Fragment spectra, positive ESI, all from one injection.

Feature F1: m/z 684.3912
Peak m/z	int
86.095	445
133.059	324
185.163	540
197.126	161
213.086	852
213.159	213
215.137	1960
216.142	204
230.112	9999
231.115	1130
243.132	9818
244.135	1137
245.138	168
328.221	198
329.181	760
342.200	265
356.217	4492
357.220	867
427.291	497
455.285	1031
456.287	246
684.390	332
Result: C31H54N7O10+; most likely C31H53N7O10 as [M+H]+. No structure assigned. Eluted at 3.7 min.
Annotated peaks: 86.095: C5H12N+; 185.163: C10H21N2O+; 215.137: C10H19N2O3+; 684.390: precursor

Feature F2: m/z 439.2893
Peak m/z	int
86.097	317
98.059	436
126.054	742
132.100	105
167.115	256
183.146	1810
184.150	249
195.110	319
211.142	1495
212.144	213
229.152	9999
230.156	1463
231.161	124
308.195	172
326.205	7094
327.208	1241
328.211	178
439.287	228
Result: C22H39N4O5+; most likely C22H38N4O5 as [M+H]+. No structure assigned. Eluted at 3.7 min.
Ranked candidates for C22H38N4O5 [M+H]+: 0.09 CC(C)CC(N)C(=O)N1CCCC1C(=O)N1CCCC1C(=O)NC(CC(C)C)C(=O)O; 0.07 CCC(C)C(N)C(=O)N1CCCC1C(=O)N1CCCC1C(=O)NC(CC(C)C)C(=O)O (in silico); 0.04 CCC(C)C(NC(=O)C1CCCN1C(=O)C1CCCN1C(=O)C(N)CC(C)C)C(=O)O (in silico); 0.04 CCC(C)C(N)C(=O)N1CCCC1C(=O)N1CCCC1C(=O)NC(C(=O)O)C(C)CC (in silico); 0.76 something else
Annotated peaks: 98.059: C5H8NO+; 126.054: C6H8NO2+; 211.142: C11H19N2O2+; 229.152: C11H21N2O3+; 326.205: C16H28N3O4+; 439.287: precursor

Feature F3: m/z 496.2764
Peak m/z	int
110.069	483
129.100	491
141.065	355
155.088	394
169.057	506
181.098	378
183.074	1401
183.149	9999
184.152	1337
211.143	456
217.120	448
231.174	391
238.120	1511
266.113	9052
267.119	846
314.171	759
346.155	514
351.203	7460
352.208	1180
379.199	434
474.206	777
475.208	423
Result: C23H38N5O7+; most likely C23H37N5O7 as [M+H]+. No structure assigned. Likely class: Polypeptides. Eluted at 3.7 min.
Ranked candidates for C23H37N5O7 [M+H]+: 0.15 CCC(C)C(NC(=O)C1CCCN1C(=O)CNC(=O)C1CCC(=O)N1)C(=O)NC(C(=O)O)C(C)C (in silico); 0.04 CC(C)CC(NC(=O)C1CCCN1C(=O)CNC(=O)C1CCC(=O)N1)C(=O)NC(C(=O)O)C(C)C (in silico); 0.81 something else
Annotated peaks: 183.149: C10H19N2O+; 211.143: C11H19N2O2+; 238.120: C16H16NO+; 266.113: C12H16N3O4+

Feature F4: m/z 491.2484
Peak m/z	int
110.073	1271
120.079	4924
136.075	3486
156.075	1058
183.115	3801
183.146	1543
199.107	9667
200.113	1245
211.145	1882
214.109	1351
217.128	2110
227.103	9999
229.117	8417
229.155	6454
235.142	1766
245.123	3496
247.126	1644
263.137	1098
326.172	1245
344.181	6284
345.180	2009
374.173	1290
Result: C24H35N4O7+; most likely C24H34N4O7 as [M+H]+. No structure assigned. Likely class: Polypeptides. Eluted at 3.7 min.
Ranked candidates for C24H34N4O7 [M+H]+: 0.23 CC(C)C(NC(=O)C(CCC(=O)O)NC(=O)C1CCCN1C(=O)C(N)Cc1ccccc1)C(=O)O (in silico); 0.77 something else
Annotated peaks: 120.079: C8H10N+; 136.075: C8H10NO+; 156.075: C6H10N3O2+; 183.115: C14H15+; 199.107: C9H15N2O3+; 211.145: C11H19N2O2+; 217.128: C8H17N4O3+; 227.103: C10H15N2O4+; 229.117: C10H17N2O4+; 229.155: C11H21N2O3+; 235.142: C13H19N2O2+; 245.123: C9H17N4O4+; 247.126: C10H19N2O5+; 263.137: C14H19N2O3+; 345.180: C19H25N2O4+

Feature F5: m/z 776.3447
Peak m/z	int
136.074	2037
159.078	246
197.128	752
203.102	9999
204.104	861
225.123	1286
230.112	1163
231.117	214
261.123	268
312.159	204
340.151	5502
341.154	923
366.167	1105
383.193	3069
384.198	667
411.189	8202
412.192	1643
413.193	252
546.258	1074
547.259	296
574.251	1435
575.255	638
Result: C35H50N7O13+; most likely C35H49N7O13 as [M+H]+. No structure assigned. Likely class: Polypeptides. Eluted at 3.8 min.
Ranked candidates for C35H49N7O13 [M+H]+: 0.10 CC(C)CC(NC(=O)C1CCC(=O)N1)C(=O)NC(CC(=O)O)C(=O)NC(C)C(=O)NC(Cc1ccc(O)cc1)C(=O)N1CCCC1C(=O)NC(CO)C(=O)O (in silico); 0.90 something else
Annotated peaks: 136.074: C8H10NO+; 197.128: C10H17N2O2+; 225.123: C11H17N2O3+

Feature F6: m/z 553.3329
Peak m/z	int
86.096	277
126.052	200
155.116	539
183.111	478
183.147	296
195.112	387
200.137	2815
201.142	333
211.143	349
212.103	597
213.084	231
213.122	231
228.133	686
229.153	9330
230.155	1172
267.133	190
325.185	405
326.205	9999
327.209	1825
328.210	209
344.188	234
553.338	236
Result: C26H45N6O7+; most likely C26H44N6O7 as [M+H]+. No structure assigned. Likely class: Polypeptides. Eluted at 3.8 min.
Ranked candidates for C26H44N6O7 [M+H]+: 0.30 CCC(C)C(NC(=O)C(N)CC(N)=O)C(=O)N1CCCC1C(=O)N1CCCC1C(=O)NC(CC(C)C)C(=O)O; 0.08 CCC(C)C(NC(=O)C1CCCN1C(=O)C1CCCN1C(=O)C(NC(=O)C(N)CC(N)=O)C(C)CC)C(=O)O (in silico); 0.62 something else
Annotated peaks: 183.111: C9H15N2O2+; 228.133: C10H18N3O3+; 229.153: C11H21N2O3+; 325.185: C15H25N4O4+; 326.205: C16H28N3O4+; 553.338: precursor

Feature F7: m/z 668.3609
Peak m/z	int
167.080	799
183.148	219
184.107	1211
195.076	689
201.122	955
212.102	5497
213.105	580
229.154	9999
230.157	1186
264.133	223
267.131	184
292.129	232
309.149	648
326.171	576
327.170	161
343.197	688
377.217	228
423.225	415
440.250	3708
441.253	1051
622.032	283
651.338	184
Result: C30H50N7O10+; most likely C30H49N7O10 as [M+H]+. No structure assigned. Likely class: Peptidomimetics. Eluted at 3.8 min.
Annotated peaks: 167.080: C8H11N2O2+; 184.107: C8H14N3O2+; 195.076: C9H11N2O3+; 201.122: C9H17N2O3+; 212.102: C9H14N3O3+; 229.154: C11H21N2O3+; 423.225: C20H31N4O6+

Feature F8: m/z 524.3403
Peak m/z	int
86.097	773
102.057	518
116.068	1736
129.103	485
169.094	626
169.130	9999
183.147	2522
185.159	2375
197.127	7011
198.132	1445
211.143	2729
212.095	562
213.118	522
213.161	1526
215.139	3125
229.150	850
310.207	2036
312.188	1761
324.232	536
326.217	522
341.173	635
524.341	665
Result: C26H46N5O6+; most likely C26H45N5O6 as [M+H]+. No structure assigned. Likely class: Polypeptides. Eluted at 3.9 min.
Ranked candidates for C26H45N5O6 [M+H]+: 0.45 CC(C)CC(NC(=O)C(N)C(C)C)C(=O)N1CCCC1C(=O)NC(C(=O)N1CCCC1C(=O)O)C(C)C; 0.05 CCC(C)C(NC(=O)C(N)C(C)C)C(=O)N1CCCC1C(=O)NC(C(=O)N1CCCC1C(=O)O)C(C)C (in silico); 0.50 something else
Annotated peaks: 86.097: C5H12N+; 129.103: C6H13N2O+; 197.127: C10H17N2O2+; 211.143: C11H19N2O2+; 213.118: C5H17N4O5+; 213.161: C16H21+; 215.139: C10H19N2O3+; 310.207: C11H28N5O5+; 326.217: C15H28N5O3+; 524.341: precursor

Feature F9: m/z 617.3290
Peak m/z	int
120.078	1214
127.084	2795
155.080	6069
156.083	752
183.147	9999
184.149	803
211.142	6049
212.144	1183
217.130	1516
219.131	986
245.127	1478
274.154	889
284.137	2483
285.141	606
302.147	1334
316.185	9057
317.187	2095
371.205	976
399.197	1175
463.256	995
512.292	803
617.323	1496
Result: C30H45N6O8+; most likely C30H44N6O8 as [M+H]+. No structure assigned. Likely class: Polypeptides. Eluted at 4.0 min.
Ranked candidates for C30H44N6O8 [M+H]+: 0.08 CC(C)CC(NC(=O)C1CCCN1C(=O)C(Cc1ccccc1)NC(=O)C1CCCN1C(=O)CN)C(=O)NC(CO)C(=O)O (in silico); 0.08 CCC(C)C(NC(=O)C1CCCN1C(=O)C(Cc1ccccc1)NC(=O)C1CCCN1C(=O)CN)C(=O)NC(CO)C(=O)O (in silico); 0.84 something else
Annotated peaks: 155.080: C7H11N2O2+; 211.142: C11H19N2O2+; 217.130: C8H17N4O3+; 245.127: C14H17N2O2+; 274.154: C15H20N3O2+; 284.137: C16H18N3O2+; 316.185: C14H26N3O5+; 512.292: C25H42N3O8+; 617.323: precursor

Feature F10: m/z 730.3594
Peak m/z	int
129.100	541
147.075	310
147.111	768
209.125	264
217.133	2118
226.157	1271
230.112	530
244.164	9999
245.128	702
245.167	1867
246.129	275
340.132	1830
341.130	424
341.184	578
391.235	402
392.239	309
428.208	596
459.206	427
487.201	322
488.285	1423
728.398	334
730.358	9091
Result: C35H52N7O8S+; most likely C35H51N7O8S as [M+H]+. No structure assigned. Eluted at 4.0 min.
Ranked candidates for C35H51N7O8S [M+H]+: 0.23 CSCCC(NC(=O)C1CCC(=O)N1)C(=O)N1CCCC1C(=O)NC(Cc1ccccc1)C(=O)N1CCCC1C(=O)NC(CCCCN)C(=O)O (in silico); 0.77 something else
Annotated peaks: 217.133: C13H17N2O+; 226.157: C16H20N+; 244.164: C11H22N3O3+; 245.128: C14H17N2O2+; 730.358: precursor

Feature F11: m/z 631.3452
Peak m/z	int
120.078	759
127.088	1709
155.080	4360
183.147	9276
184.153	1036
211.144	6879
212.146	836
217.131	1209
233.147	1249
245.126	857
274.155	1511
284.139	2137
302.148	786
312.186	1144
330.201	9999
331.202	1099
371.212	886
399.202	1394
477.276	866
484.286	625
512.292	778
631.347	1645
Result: C31H47N6O8+; most likely C31H46N6O8 as [M+H]+. No structure assigned. Eluted at 4.1 min.
Annotated peaks: 183.147: C10H19N2O+; 211.144: C11H19N2O2+; 217.131: C13H17N2O+; 245.126: C14H17N2O2+; 302.148: C16H20N3O3+; 312.186: C10H26N5O6+; 330.201: C15H28N3O5+; 371.212: C13H31N4O8+; 512.292: C25H42N3O8+; 631.347: precursor

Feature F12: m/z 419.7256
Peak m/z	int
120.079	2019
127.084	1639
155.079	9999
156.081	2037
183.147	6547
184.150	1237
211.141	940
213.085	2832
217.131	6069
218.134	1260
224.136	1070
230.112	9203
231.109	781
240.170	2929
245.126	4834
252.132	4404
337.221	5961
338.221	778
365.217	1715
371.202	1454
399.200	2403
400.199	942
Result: Unassigned. Eluted at 4.1 min.

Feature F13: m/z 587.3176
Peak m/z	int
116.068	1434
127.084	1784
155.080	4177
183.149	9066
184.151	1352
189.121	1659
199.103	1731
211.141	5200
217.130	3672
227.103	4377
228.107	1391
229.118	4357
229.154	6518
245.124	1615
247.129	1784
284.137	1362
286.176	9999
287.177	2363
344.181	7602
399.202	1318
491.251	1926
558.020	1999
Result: C29H43N6O7+; most likely C29H42N6O7 as [M+H]+. No structure assigned. Likely class: Polypeptides. Eluted at 4.2 min.
Ranked candidates for C29H42N6O7 [M+H]+: 0.09 CC(C)CC(NC(=O)C1CCCN1C(=O)C(Cc1ccccc1)NC(=O)C1CCCN1C(=O)CN)C(=O)NCC(=O)O (in silico); 0.03 CCC(C)C(NC(=O)C1CCCN1C(=O)C(Cc1ccccc1)NC(=O)C1CCCN1C(=O)CN)C(=O)NCC(=O)O (in silico); 0.88 something else
Annotated peaks: 155.080: C7H11N2O2+; 183.149: C10H19N2O+; 189.121: C8H17N2O3+; 199.103: C4H15N4O5+; 229.154: C11H21N2O3+; 245.124: C9H17N4O4+; 284.137: C16H18N3O2+; 286.176: C13H24N3O4+; 344.181: C15H26N3O6+

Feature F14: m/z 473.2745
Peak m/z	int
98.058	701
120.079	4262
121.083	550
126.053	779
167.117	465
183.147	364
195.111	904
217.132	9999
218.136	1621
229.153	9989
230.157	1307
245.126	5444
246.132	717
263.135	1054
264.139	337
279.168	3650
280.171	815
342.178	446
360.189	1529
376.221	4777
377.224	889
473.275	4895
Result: C25H37N4O5+; most likely C25H36N4O5 as [M+H]+. No structure assigned. Likely class: Polypeptides. Eluted at 4.2 min.
Annotated peaks: 120.079: C8H10N+; 126.053: C6H8NO2+; 167.117: C9H15N2O+; 195.111: C10H15N2O2+; 217.132: C13H17N2O+; 229.153: C11H21N2O3+; 245.126: C14H17N2O2+; 263.135: C9H19N4O5+; 279.168: C15H23N2O3+; 342.178: C19H24N3O3+; 360.189: C19H26N3O4+; 376.221: C20H30N3O4+ (C5H7NO lost); 473.275: precursor

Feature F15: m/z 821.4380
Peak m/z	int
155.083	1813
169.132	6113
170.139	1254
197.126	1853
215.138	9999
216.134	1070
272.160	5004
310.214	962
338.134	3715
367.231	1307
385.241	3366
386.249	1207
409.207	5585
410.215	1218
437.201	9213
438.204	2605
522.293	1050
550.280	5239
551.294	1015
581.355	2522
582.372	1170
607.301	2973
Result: C38H61N8O12+; most likely C38H60N8O12 as [M+H]+. No structure assigned. Eluted at 4.5 min.
Ranked candidates for C38H60N8O12 [M+H]+: 0.20 CC(C)CC(NC(=O)C(NC(=O)C1CCCN1C(=O)C(CCC(=O)O)NC(=O)C1CCC(=O)N1)C(C)C)C(=O)NCC(=O)N1CCCC1C(=O)NC(C(=O)O)C(C)C (in silico); 0.80 something else
Annotated peaks: 169.132: C9H17N2O+; 170.139: C7H16N5+; 215.138: C10H19N2O3+; 310.214: C21H28NO+

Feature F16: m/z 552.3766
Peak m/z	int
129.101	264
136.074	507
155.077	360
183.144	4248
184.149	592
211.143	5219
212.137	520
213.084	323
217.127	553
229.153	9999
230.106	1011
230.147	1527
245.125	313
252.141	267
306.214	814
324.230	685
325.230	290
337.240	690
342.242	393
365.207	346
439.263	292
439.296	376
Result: C28H50N5O6+; most likely C28H49N5O6 as [M+H]+. No structure assigned. Eluted at 4.8 min.
Ranked candidates for C28H49N5O6 [M+H]+: 0.33 CC(C)CC(N)C(=O)N1CCCC1C(=O)NC(CC(C)C)C(=O)N1CCCC1C(=O)NC(CC(C)C)C(=O)O; 0.10 CCC(C)C(N)C(=O)N1CCCC1C(=O)NC(C(=O)N1CCCC1C(=O)NC(C(=O)O)C(C)CC)C(C)CC (in silico); 0.57 something else
Annotated peaks: 136.074: C8H10NO+; 211.143: C11H19N2O2+; 212.137: C10H18N3O2+; 217.127: C8H17N4O3+; 229.153: C11H21N2O3+; 230.147: C10H20N3O3+

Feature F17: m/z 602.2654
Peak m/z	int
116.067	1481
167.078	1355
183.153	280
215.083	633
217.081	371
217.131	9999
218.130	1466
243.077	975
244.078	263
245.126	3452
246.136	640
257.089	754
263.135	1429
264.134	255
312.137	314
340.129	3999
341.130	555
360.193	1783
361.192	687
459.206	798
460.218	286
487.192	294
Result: C29H40N5O7S+; most likely C29H39N5O7S as [M+H]+. No structure assigned. Eluted at 4.8 min.
Ranked candidates for C29H39N5O7S [M+H]+: 0.22 CSCCC(NC(=O)C1CCC(=O)N1)C(=O)N1CCCC1C(=O)NC(Cc1ccccc1)C(=O)N1CCCC1C(=O)O (in silico); 0.78 something else
Annotated peaks: 218.130: C9H20N3OS+

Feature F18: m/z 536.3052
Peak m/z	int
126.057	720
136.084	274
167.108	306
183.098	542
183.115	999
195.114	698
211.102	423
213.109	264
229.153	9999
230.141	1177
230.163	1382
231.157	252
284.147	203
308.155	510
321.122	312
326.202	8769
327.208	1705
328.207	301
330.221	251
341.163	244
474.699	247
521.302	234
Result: C26H42N5O7+; most likely C26H41N5O7 as [M+H]+. No structure assigned. Likely class: Polypeptides. Eluted at 4.8 min.
Ranked candidates for C26H41N5O7 [M+H]+: 0.10 CCC(C)C(NC(=O)C1CCCN1C(=O)C1CCCN1C(=O)C(NC(=O)C1CCC(=O)N1)C(C)C)C(=O)O (in silico); 0.06 CC(C)CC(NC(=O)C1CCCN1C(=O)C1CCCN1C(=O)C(NC(=O)C1CCC(=O)N1)C(C)C)C(=O)O (in silico); 0.84 something else
Annotated peaks: 183.098: C5H15N2O5+; 183.115: C14H15+; 211.102: C5H15N4O5+; 229.153: C11H21N2O3+; 230.163: C14H20N3+; 308.155: C10H22N5O6+; 326.202: C11H28N5O6+

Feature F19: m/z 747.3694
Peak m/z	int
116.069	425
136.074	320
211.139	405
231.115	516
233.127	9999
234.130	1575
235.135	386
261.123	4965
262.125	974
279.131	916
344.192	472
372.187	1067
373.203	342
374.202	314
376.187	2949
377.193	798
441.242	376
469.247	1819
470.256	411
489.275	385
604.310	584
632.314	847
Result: C39H51N6O9+; most likely C39H50N6O9 as [M+H]+. No structure assigned. Likely class: Polypeptides. Eluted at 5.3 min.
Annotated peaks: 116.069: C5H10NO2+; 211.139: C6H19N4O4+; 231.115: C18H15+; 233.127: C13H17N2O2+; 261.123: C14H17N2O3+; 469.247: C30H33N2O3+

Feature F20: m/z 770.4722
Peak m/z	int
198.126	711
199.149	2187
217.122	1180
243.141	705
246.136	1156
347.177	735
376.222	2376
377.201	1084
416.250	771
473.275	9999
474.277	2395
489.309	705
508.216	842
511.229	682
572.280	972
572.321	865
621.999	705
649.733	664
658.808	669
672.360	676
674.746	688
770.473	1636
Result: Not annotated. Eluted at 5.3 min.

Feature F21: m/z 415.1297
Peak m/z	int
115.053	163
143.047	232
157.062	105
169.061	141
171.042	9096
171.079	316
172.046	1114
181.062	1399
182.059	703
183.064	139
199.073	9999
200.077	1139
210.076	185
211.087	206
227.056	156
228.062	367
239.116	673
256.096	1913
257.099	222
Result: C21H22N2O5S, seen as [M+H]+. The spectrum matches nafcillin, CCOc1ccc2ccccc2c1C(=O)NC1C(=O)N2C1SC(C)(C)C2C(=O)O (MSI level 2). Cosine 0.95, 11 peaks. Eluted at 6.0 min.
Annotated peaks: 115.053: C9H7+; 169.061: C7H9N2O3+; 182.059: C12H8NO+; 210.076: C10H12NO4+; 211.087: C13H11N2O+; 239.116: C15H15N2O+; 256.096: C15H14NO3+

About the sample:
Sample origin: Staphylococcus aureus
MS platform: impact
Run details: method: positive polarity, MS2; time: 5.25 h; medium: RPMI + 10% LB; strain: D592
Dataset: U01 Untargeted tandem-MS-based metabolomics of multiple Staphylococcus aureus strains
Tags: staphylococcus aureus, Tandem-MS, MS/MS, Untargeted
